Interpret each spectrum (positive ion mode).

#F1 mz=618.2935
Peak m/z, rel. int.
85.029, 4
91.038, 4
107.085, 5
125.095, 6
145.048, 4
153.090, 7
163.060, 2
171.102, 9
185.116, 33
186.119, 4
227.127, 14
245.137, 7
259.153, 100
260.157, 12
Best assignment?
C25H48NO16+; most likely C25H44O16 as [M+NH4]+. No structure assigned. Estimated probability 0.96. RT = 10.6 min.
Possible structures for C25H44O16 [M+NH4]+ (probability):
  COC(=O)CCCCCCCC(=O)OCC(COC1OC(CO)C(O)C(O)C1O)OC1OC(CO)C(O)C(O)C1O (in silico), p=9%
  COC(=O)CCCCCCCC(=O)OCC(O)COC1OC(COC2OC(CO)C(O)C(O)C2O)C(O)C(O)C1O (in silico), p=3%
  other, p=88%
Peak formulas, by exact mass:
  m/z 259.153 C13H23O5+
  m/z 245.137 C12H21O5+
  m/z 227.127 C12H19O4+
  m/z 185.116 C10H17O3+
  m/z 171.102 C9H15O3+
  m/z 153.090 C9H13O2+
  m/z 125.095 C8H13O+
  m/z 107.085 C8H11+
  m/z 91.038 C3H7O3+

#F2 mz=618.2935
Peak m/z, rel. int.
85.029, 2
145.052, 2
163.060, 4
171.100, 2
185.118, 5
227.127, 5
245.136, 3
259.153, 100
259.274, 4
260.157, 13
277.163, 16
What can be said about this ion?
C25H48NO16+; most likely C25H44O16 as [M+NH4]+. No structure assigned. Class: Glycerolipids. Estimated probability 0.99. RT = 10.6 min.
Possible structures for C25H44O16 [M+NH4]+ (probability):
  COC(=O)CCCCCCCC(=O)OCC(COC1OC(CO)C(O)C(O)C1O)OC1OC(CO)C(O)C(O)C1O (in silico), p=9%
  COC(=O)CCCCCCCC(=O)OCC(O)COC1OC(COC2OC(CO)C(O)C(O)C2O)C(O)C(O)C1O (in silico), p=3%
  other, p=88%
Peak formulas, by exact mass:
  m/z 277.163 C13H25O6+
  m/z 259.153 C13H23O5+
  m/z 227.127 C12H19O4+
  m/z 185.118 C10H17O3+

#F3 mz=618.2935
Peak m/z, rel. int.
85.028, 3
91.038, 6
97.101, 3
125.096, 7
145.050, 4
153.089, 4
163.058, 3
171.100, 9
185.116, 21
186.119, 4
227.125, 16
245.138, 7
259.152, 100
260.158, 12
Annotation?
C25H48NO16+; most likely C25H44O16 as [M+NH4]+. No structure assigned. Estimated probability 0.97. RT = 10.6 min.
Possible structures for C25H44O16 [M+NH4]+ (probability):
  COC(=O)CCCCCCCC(=O)OCC(COC1OC(CO)C(O)C(O)C1O)OC1OC(CO)C(O)C(O)C1O (in silico), p=9%
  COC(=O)CCCCCCCC(=O)OCC(O)COC1OC(COC2OC(CO)C(O)C(O)C2O)C(O)C(O)C1O (in silico), p=3%
  other, p=88%
Peak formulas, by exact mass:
  m/z 259.152 C13H23O5+
  m/z 245.138 C12H21O5+
  m/z 227.125 C12H19O4+
  m/z 185.116 C10H17O3+
  m/z 171.100 C9H15O3+
  m/z 125.096 C8H13O+
  m/z 91.038 C3H7O3+

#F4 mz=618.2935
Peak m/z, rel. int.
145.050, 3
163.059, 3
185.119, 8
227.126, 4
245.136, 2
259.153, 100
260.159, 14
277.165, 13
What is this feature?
C25H48NO16+; most likely C25H44O16 as [M+NH4]+. No structure assigned. Estimated probability 0.99. RT = 10.6 min.
Possible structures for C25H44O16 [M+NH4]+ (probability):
  COC(=O)CCCCCCCC(=O)OCC(COC1OC(CO)C(O)C(O)C1O)OC1OC(CO)C(O)C(O)C1O (in silico), p=9%
  COC(=O)CCCCCCCC(=O)OCC(O)COC1OC(COC2OC(CO)C(O)C(O)C2O)C(O)C(O)C1O (in silico), p=3%
  other, p=88%
Peak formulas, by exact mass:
  m/z 259.153 C13H23O5+
  m/z 227.126 C12H19O4+

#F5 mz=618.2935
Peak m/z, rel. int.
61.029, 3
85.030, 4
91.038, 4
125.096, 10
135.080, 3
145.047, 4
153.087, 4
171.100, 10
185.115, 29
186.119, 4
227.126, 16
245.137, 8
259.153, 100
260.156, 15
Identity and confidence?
C25H48NO16+; most likely C25H44O16 as [M+NH4]+. No structure assigned. Estimated probability 0.97. RT = 10.7 min.
Possible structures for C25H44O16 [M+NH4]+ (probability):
  COC(=O)CCCCCCCC(=O)OCC(COC1OC(CO)C(O)C(O)C1O)OC1OC(CO)C(O)C(O)C1O (in silico), p=9%
  COC(=O)CCCCCCCC(=O)OCC(O)COC1OC(COC2OC(CO)C(O)C(O)C2O)C(O)C(O)C1O (in silico), p=3%
  other, p=88%
Peak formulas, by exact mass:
  m/z 259.153 C13H23O5+
  m/z 245.137 C12H21O5+
  m/z 227.126 C12H19O4+
  m/z 185.115 C10H17O3+
  m/z 171.100 C9H15O3+
  m/z 125.096 C8H13O+

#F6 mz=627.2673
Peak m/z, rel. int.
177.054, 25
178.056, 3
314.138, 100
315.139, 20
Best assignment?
The ion is C36H39N2O8+. Class: Phenols. Estimated probability 1.00. RT = 11.9 min.
Peak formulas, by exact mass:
  m/z 314.138 C18H20NO4+
  m/z 177.054 C10H9O3+

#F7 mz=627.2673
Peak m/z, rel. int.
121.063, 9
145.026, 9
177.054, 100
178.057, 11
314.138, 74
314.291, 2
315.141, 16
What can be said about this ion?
The ion is C36H39N2O8+. Estimated probability 1.00. RT = 11.9 min.
Peak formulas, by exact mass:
  m/z 314.138 C18H20NO4+
  m/z 177.054 C10H9O3+
  m/z 121.063 C8H9O+

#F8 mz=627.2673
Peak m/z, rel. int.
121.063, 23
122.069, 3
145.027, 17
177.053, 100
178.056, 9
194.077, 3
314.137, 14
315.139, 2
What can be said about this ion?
The ion is C36H39N2O8+. Estimated probability 1.00. RT = 11.9 min.
Possible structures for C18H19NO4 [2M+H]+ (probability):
  feruloyltyramine, COc1cc(C=CC(=O)NCCc2ccc(O)cc2)ccc1O, p=30%
  other, p=70%
Peak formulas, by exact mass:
  m/z 314.137 C18H20NO4+
  m/z 177.053 C10H9O3+
  m/z 145.027 C9H5O2+
  m/z 121.063 C8H9O+

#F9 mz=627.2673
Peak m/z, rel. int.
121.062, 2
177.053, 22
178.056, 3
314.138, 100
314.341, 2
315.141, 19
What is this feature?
The ion is C36H39N2O8+. Class: Phenols. Estimated probability 1.00. RT = 11.9 min.
Peak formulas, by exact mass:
  m/z 314.138 C18H20NO4+
  m/z 177.053 C10H9O3+

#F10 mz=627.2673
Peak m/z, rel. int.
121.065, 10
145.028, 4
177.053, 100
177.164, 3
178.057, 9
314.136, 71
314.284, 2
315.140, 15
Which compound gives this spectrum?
The ion is C36H39N2O8+. Class: Phenols. Estimated probability 1.00. RT = 11.9 min.
Peak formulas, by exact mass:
  m/z 314.136 C18H20NO4+
  m/z 177.053 C10H9O3+
  m/z 121.065 C8H9O+

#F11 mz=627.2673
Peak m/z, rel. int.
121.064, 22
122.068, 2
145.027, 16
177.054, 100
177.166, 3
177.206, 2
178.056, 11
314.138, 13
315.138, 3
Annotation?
The ion is C36H39N2O8+. Class: Phenols. Estimated probability 1.00. RT = 11.9 min.
Possible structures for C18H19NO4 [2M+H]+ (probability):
  feruloyltyramine, COc1cc(C=CC(=O)NCCc2ccc(O)cc2)ccc1O, p=30%
  other, p=70%
Peak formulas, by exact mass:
  m/z 314.138 C18H20NO4+
  m/z 177.054 C10H9O3+
  m/z 145.027 C9H5O2+
  m/z 121.064 C8H9O+

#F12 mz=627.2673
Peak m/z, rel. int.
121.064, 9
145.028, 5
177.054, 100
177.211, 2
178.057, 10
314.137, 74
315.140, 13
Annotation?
The ion is C36H39N2O8+. Class: Phenols. Estimated probability 1.00. RT = 11.9 min.
Peak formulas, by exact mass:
  m/z 314.137 C18H20NO4+
  m/z 177.054 C10H9O3+
  m/z 145.028 C9H5O2+
  m/z 121.064 C8H9O+

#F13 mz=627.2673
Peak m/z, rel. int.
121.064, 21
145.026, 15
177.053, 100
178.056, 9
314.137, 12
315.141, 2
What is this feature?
The ion is C36H39N2O8+. Estimated probability 1.00. RT = 11.9 min.
Possible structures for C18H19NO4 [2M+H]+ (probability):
  feruloyltyramine, COc1cc(C=CC(=O)NCCc2ccc(O)cc2)ccc1O, p=30%
  other, p=70%
Peak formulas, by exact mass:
  m/z 314.137 C18H20NO4+
  m/z 177.053 C10H9O3+
  m/z 145.026 C9H5O2+
  m/z 121.064 C8H9O+

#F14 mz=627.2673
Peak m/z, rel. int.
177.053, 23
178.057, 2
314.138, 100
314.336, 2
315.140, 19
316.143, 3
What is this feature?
The ion is C36H39N2O8+. Estimated probability 1.00. RT = 11.9 min.
Peak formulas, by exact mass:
  m/z 314.138 C18H20NO4+
  m/z 177.053 C10H9O3+

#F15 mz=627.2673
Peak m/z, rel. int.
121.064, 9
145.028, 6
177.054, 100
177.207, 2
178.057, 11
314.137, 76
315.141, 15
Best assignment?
The ion is C36H39N2O8+. Estimated probability 1.00. RT = 12.0 min.
Peak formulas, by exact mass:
  m/z 314.137 C18H20NO4+
  m/z 177.054 C10H9O3+
  m/z 145.028 C9H5O2+
  m/z 121.064 C8H9O+

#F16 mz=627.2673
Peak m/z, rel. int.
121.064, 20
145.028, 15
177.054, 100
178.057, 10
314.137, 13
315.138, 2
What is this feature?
The ion is C36H39N2O8+. Estimated probability 1.00. RT = 12.0 min.
Possible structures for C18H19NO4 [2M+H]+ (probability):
  feruloyltyramine, COc1cc(C=CC(=O)NCCc2ccc(O)cc2)ccc1O, p=30%
  other, p=70%
Peak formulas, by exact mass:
  m/z 314.137 C18H20NO4+
  m/z 177.054 C10H9O3+
  m/z 145.028 C9H5O2+
  m/z 121.064 C8H9O+

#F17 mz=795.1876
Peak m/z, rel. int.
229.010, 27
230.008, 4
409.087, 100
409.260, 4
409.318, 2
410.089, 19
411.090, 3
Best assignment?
The ion is C40H36NaO16+. Estimated probability 0.96. RT = 13.0 min

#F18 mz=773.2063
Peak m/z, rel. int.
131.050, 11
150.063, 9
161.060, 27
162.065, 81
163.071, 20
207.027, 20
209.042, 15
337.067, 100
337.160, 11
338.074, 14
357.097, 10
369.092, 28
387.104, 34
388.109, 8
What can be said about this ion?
The ion is C40H37O16+. Another ion of the same compound would help confirm this. Estimated probability 0.92. RT = 13.0 min.
Peak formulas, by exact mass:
  m/z 387.104 C20H19O8+
  m/z 369.092 C20H17O7+
  m/z 357.097 C19H17O7+
  m/z 337.160 C18H25O6+
  m/z 337.067 C19H13O6+
  m/z 209.042 C10H9O5+
  m/z 207.027 C10H7O5+
  m/z 162.065 C10H10O2+•
  m/z 161.060 C10H9O2+
  m/z 131.050 C9H7O+

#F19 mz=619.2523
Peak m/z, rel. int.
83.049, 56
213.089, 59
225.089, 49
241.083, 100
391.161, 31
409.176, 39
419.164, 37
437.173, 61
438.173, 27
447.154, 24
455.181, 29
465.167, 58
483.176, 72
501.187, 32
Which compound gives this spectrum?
C35H39O10+; most likely C35H38O10 as [M+H]+. No structure assigned. Estimated probability 0.92. RT = 14.1 min.
Peak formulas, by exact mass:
  m/z 501.187 C30H29O7+
  m/z 483.176 C30H27O6+
  m/z 455.181 C29H27O5+
  m/z 437.173 C29H25O4+
  m/z 409.176 C28H25O3+
  m/z 241.083 C15H13O3+
  m/z 213.089 C14H13O2+
  m/z 83.049 C5H7O+

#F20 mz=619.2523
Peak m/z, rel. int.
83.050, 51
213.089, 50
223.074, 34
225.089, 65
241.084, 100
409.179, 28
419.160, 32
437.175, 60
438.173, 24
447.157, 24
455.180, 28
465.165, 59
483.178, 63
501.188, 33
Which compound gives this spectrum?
C35H39O10+; most likely C35H38O10 as [M+H]+. No structure assigned. Estimated probability 0.92. RT = 14.2 min.
Peak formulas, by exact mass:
  m/z 501.188 C30H29O7+
  m/z 483.178 C30H27O6+
  m/z 455.180 C29H27O5+
  m/z 409.179 C28H25O3+
  m/z 241.084 C15H13O3+
  m/z 223.074 C15H11O2+
  m/z 213.089 C14H13O2+
  m/z 83.050 C5H7O+

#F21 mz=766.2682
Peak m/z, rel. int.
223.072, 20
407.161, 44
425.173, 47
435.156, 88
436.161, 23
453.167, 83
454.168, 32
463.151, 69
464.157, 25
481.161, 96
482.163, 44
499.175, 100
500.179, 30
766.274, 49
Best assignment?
The ion is C39H44NO15+. Class: Prenol lipids. Estimated probability 0.95. RT = 15.2 min.
Peak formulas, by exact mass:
  m/z 766.274 C39H44NO15+ precursor
  m/z 481.161 C30H25O6+
  m/z 463.151 C30H23O5+
  m/z 453.167 C29H25O5+
  m/z 435.156 C29H23O4+
  m/z 425.173 C28H25O4+
  m/z 407.161 C28H23O3+

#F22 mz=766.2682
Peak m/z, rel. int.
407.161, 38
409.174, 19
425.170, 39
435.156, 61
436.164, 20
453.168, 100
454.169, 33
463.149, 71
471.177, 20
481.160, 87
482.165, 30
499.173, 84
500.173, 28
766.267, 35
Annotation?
The ion is C39H44NO15+. Estimated probability 0.95. RT = 15.2 min.
Peak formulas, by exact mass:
  m/z 766.267 C39H44NO15+ precursor
  m/z 500.173 C22H30NO12+
  m/z 499.173 C30H27O7+
  m/z 481.160 C30H25O6+
  m/z 471.177 C29H27O6+
  m/z 463.149 C30H23O5+
  m/z 453.168 C29H25O5+
  m/z 436.164 C14H30NO14+
  m/z 435.156 C29H23O4+
  m/z 425.170 C28H25O4+
  m/z 409.174 C20H27NO8+•
  m/z 407.161 C28H23O3+

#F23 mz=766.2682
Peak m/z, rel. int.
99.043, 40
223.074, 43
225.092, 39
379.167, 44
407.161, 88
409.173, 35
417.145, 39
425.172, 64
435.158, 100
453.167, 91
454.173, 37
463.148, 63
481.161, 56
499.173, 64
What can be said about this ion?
The ion is C39H44NO15+. Estimated probability 0.95. RT = 15.2 min.
Peak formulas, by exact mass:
  m/z 499.173 C30H27O7+
  m/z 481.161 C30H25O6+
  m/z 463.148 C30H23O5+
  m/z 453.167 C29H25O5+
  m/z 435.158 C29H23O4+
  m/z 425.172 C28H25O4+
  m/z 417.145 C29H21O3+
  m/z 409.173 C20H27NO8+•
  m/z 407.161 C28H23O3+
  m/z 379.167 C27H23O2+
  m/z 223.074 C15H11O2+
  m/z 99.043 C5H7O2+

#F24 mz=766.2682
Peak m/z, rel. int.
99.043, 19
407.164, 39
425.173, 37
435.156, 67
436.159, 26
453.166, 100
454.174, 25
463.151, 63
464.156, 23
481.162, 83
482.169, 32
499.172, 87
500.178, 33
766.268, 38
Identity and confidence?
The ion is C39H44NO15+. Class: Prenol lipids. Estimated probability 0.95. RT = 15.3 min.
Peak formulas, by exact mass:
  m/z 766.268 C39H44NO15+ precursor
  m/z 499.172 C30H27O7+
  m/z 482.169 C30H26O6+•
  m/z 481.162 C30H25O6+
  m/z 463.151 C30H23O5+
  m/z 453.166 C29H25O5+
  m/z 435.156 C29H23O4+
  m/z 425.173 C28H25O4+
  m/z 407.164 C28H23O3+
  m/z 99.043 C5H7O2+

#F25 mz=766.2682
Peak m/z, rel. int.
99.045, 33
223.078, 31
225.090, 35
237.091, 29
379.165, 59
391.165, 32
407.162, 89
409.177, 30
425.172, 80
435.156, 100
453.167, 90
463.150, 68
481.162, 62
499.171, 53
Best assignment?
The ion is C39H44NO15+. Estimated probability 0.95. RT = 15.3 min.
Peak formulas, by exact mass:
  m/z 499.171 C30H27O7+
  m/z 481.162 C30H25O6+
  m/z 463.150 C30H23O5+
  m/z 453.167 C29H25O5+
  m/z 435.156 C29H23O4+
  m/z 425.172 C28H25O4+
  m/z 409.177 C28H25O3+
  m/z 407.162 C28H23O3+
  m/z 391.165 C28H23O2+
  m/z 379.165 C27H23O2+
  m/z 237.091 C16H13O2+
  m/z 99.045 C5H7O2+

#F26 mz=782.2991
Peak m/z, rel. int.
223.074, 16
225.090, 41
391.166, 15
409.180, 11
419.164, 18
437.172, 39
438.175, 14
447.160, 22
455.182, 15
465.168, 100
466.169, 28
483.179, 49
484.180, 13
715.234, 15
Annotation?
C40H48NO15+; most likely C40H44O15 as [M+NH4]+. No structure assigned. Estimated probability 0.90. RT = 15.3 min.
Peak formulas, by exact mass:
  m/z 715.234 C39H39O13+ (loss of CH9NO2)
  m/z 483.179 C30H27O6+
  m/z 465.168 C30H25O5+
  m/z 455.182 C29H27O5+
  m/z 447.160 C23H27O9+
  m/z 437.172 C29H25O4+
  m/z 419.164 C29H23O3+
  m/z 409.180 C28H25O3+
  m/z 391.166 C28H23O2+
  m/z 223.074 C15H11O2+

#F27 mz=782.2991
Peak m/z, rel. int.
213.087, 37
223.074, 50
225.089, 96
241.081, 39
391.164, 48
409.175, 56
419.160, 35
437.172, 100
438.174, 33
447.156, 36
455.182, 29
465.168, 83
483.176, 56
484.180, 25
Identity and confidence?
The ion is C40H48NO15+. Estimated probability 0.92. RT = 15.3 min.
Peak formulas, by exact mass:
  m/z 483.176 C30H27O6+
  m/z 465.168 C30H25O5+
  m/z 455.182 C29H27O5+
  m/z 437.172 C29H25O4+
  m/z 419.160 C29H23O3+
  m/z 409.175 C28H25O3+
  m/z 223.074 C15H11O2+

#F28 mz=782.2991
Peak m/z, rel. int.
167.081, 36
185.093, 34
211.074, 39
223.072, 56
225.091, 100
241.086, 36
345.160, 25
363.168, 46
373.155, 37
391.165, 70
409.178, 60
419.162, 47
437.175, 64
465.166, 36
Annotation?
The ion is C40H48NO15+. Estimated probability 0.97. RT = 15.3 min.
Peak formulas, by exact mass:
  m/z 465.166 C30H25O5+
  m/z 437.175 C29H25O4+
  m/z 419.162 C29H23O3+
  m/z 409.178 C28H25O3+
  m/z 391.165 C28H23O2+
  m/z 373.155 C28H21O+
  m/z 363.168 C19H25NO6+•
  m/z 345.160 C27H21+
  m/z 241.086 C15H13O3+
  m/z 211.074 C14H11O2+

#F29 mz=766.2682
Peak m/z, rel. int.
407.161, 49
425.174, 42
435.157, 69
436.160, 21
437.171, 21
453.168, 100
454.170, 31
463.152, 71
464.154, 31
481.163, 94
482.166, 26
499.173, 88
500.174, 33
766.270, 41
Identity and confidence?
The ion is C39H44NO15+. Estimated probability 0.95. RT = 15.3 min.
Peak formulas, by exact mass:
  m/z 766.270 C39H44NO15+ precursor
  m/z 499.173 C30H27O7+
  m/z 481.163 C30H25O6+
  m/z 463.152 C30H23O5+
  m/z 453.168 C29H25O5+
  m/z 437.171 C29H25O4+
  m/z 435.157 C29H23O4+
  m/z 425.174 C28H25O4+
  m/z 407.161 C28H23O3+

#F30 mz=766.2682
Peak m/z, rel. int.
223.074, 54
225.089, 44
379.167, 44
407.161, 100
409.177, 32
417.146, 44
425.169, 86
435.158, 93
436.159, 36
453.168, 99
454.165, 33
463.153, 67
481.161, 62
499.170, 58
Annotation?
The ion is C39H44NO15+. Estimated probability 0.95. RT = 15.3 min.
Peak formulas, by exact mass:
  m/z 499.170 C30H27O7+
  m/z 481.161 C30H25O6+
  m/z 463.153 C30H23O5+
  m/z 453.168 C29H25O5+
  m/z 435.158 C29H23O4+
  m/z 425.169 C28H25O4+
  m/z 417.146 C29H21O3+
  m/z 409.177 C28H25O3+
  m/z 407.161 C28H23O3+
  m/z 379.167 C27H23O2+
  m/z 223.074 C15H11O2+

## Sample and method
Sample origin: Sarcandra hainanensis
MS platform: 6520B Q-TOF LC/MS
Material: plant extract
Study: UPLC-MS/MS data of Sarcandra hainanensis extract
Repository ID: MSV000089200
